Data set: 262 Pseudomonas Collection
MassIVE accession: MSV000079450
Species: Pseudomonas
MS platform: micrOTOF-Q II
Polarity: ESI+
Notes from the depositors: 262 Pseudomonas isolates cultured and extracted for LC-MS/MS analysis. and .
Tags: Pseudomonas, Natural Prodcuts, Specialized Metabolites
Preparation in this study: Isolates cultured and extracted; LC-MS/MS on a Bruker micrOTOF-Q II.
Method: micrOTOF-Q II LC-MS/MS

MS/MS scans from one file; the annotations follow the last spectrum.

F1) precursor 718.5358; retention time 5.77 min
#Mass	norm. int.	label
265.2563	4.1
280.2630	3.8
282.2796	2.5
308.2977	5.5	C20H38NO+
311.2618	2.0
313.2733	2.5
339.2884	4.0	C21H39O3+
549.4883	2.8
575.5004	91.4
576.5034	29.8
577.5156	100.0	C37H69O4+ (loss of C2H8NO4P)
578.5192	34.9
579.5252	9.3
F2) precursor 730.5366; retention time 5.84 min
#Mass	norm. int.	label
337.2758	3.9
339.2851	7.9
573.4852	71.6
574.4893	19.2
589.5167	100.0	C38H69O4+ (loss of C2H8NO4P)
590.5200	53.7
591.5258	21.7
592.5384	7.0
F3) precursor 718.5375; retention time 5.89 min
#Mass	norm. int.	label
265.2534	3.7
280.2678	3.6
308.2976	3.7
313.2718	3.0
339.2890	4.2	C21H39O3+
575.5020	76.9
576.5026	29.7
577.5170	100.0	C37H69O4+ (loss of C2H8NO4P)
578.5211	41.7
579.5252	7.3
F4) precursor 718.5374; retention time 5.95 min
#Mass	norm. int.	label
265.2552	4.3	C18H33O+
280.2645	2.3
308.2949	5.0	C20H38NO+
313.2760	2.4
339.2898	3.1
575.5027	66.4	C37H67O4+ (loss of C2H10NO4P)
576.5033	23.5
577.5167	100.0	C37H69O4+ (loss of C2H8NO4P)
578.5204	44.3
579.5237	7.0
F5) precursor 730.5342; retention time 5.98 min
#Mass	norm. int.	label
251.2455	4.9
265.2526	6.4	C18H33O+
339.2950	6.8
573.4897	68.4	C37H65O4+ (loss of C3H12NO4P)
574.4871	18.0
575.4917	6.3
589.5135	100.0
590.5200	55.9
591.5334	24.0
592.5392	4.9
F6) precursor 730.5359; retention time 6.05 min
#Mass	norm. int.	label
265.2526	4.0	C18H33O+
278.2515	4.0
325.2696	5.3
573.4865	100.0	C37H65O4+ (loss of C3H12NO4P)
574.4904	35.5
575.4924	5.6
589.5155	89.7	C38H69O4+ (loss of C2H8NO4P)
590.5198	40.2
591.5297	20.5
592.5273	7.4
F7) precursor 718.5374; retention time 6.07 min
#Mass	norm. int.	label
265.2535	3.5
280.2682	2.2
282.2812	2.0
308.2950	3.9
339.2916	3.2
575.5016	51.8
576.5032	17.1
577.5173	100.0	C37H69O4+ (loss of C2H8NO4P)
578.5212	38.6
579.5237	7.4
F8) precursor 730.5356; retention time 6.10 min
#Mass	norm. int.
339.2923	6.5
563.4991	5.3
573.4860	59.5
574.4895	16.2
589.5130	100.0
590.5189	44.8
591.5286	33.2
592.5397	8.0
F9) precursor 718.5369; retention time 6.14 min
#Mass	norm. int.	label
265.2597	2.5
280.2677	2.7
282.2824	2.4
308.2961	5.8	C20H38NO+
313.2762	2.8
339.2896	4.1	C21H39O3+
575.5020	56.8
576.5036	19.1
577.5174	100.0	C37H69O4+ (loss of C2H8NO4P)
578.5226	38.1
579.5272	8.3
F10) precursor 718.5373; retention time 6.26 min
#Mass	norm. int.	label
265.2552	3.6
280.2682	2.2
308.2966	5.1	C20H38NO+
313.2762	3.5
339.2915	2.2
575.5016	50.3
576.5043	18.3
577.5164	100.0	C37H69O4+ (loss of C2H8NO4P)
578.5212	49.1
579.5241	9.5
F11) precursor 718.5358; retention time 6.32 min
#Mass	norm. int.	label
265.2535	4.0
280.2689	2.2
282.2776	2.2
308.2985	5.5
311.2559	2.7
339.2895	4.6	C21H39O3+
575.4998	44.8
576.5053	15.1
577.5160	100.0	C37H69O4+ (loss of C2H8NO4P)
578.5200	41.1
579.5208	7.8
F12) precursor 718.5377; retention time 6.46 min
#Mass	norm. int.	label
265.2602	4.1
308.2921	4.3	C20H38NO+
313.2742	4.1	C19H37O3+
575.5046	32.5	C37H67O4+ (loss of C2H10NO4P)
576.5047	19.2
577.5172	100.0	C37H69O4+ (loss of C2H8NO4P)
578.5222	40.5
579.5285	10.8
F13) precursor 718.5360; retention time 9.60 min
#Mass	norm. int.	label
265.2573	3.4
280.2711	2.0
308.2990	5.4
339.2870	4.3	C21H39O3+
575.5032	41.6	C37H67O4+ (loss of C2H10NO4P)
576.5046	15.2
577.5187	100.0	C37H69O4+ (loss of C2H8NO4P)
578.5227	36.8
579.5243	7.6
F14) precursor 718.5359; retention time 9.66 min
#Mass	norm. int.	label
239.2384	2.1
265.2540	4.0
308.2979	3.3
313.2787	2.2
575.5017	27.6
576.5054	8.8
577.5169	100.0	C37H69O4+ (loss of C2H8NO4P)
578.5220	42.6
579.5263	9.8
F15) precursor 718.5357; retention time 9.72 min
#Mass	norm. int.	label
239.2431	3.1
265.2516	3.8
282.2822	3.8
308.2962	2.9
313.2713	3.5
549.4832	2.7
575.5013	31.5
576.5090	10.5	C33H71NO4P+ (loss of C6H6O4)
577.5162	100.0	C37H69O4+ (loss of C2H8NO4P)
578.5215	45.0
579.5283	6.8

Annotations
F1 (718.5358): Composition C39H77NO8P+; not identified further. Likely class: Glycerophospholipids.
F2 (730.5366): Composition C40H77NO8P+; not identified further. Likely class: Glycerophospholipids.
F3 (718.5375): Composition C39H77NO8P+; not identified further. Likely class: Glycerophospholipids.
F4 (718.5374): Composition C39H77NO8P+; not identified further. Likely class: Glycerophospholipids.
F5 (730.5342): Composition C40H77NO8P+; not identified further. Likely class: Glycerophospholipids.
F6 (730.5359): C40H77NO8P+; most likely C40H76NO8P as [M+H]+. No structure assigned. Likely class: Glycerophospholipids.
F7 (718.5374): C39H77NO8P+; most likely C39H76NO8P as [M+H]+. No structure assigned. Likely class: Glycerophospholipids.
F8 (730.5356): Composition C40H77NO8P+; not identified further. Likely class: Glycerophospholipids.
F9 (718.5369): C39H77NO8P+; most likely C39H76NO8P as [M+H]+. No structure assigned. Likely class: Glycerophospholipids.
F10 (718.5373): C39H77NO8P+; most likely C39H76NO8P as [M+H]+. No structure assigned. Likely class: Glycerophospholipids.
F11 (718.5358): Composition C39H77NO8P+; not identified further. Likely class: Glycerophospholipids.
F12 (718.5377): C39H77NO8P+; most likely C39H76NO8P as [M+H]+. No structure assigned. Likely class: Glycerophospholipids.
F13 (718.5360): C39H77NO8P+; most likely C39H76NO8P as [M+H]+. No structure assigned. Likely class: Glycerophospholipids.
F14 (718.5359): C39H77NO8P+; most likely C39H76NO8P as [M+H]+. No structure assigned. Likely class: Glycerophospholipids.
F15 (718.5357): C39H77NO8P+; most likely C39H76NO8P as [M+H]+. No structure assigned. Likely class: Glycerophospholipids.
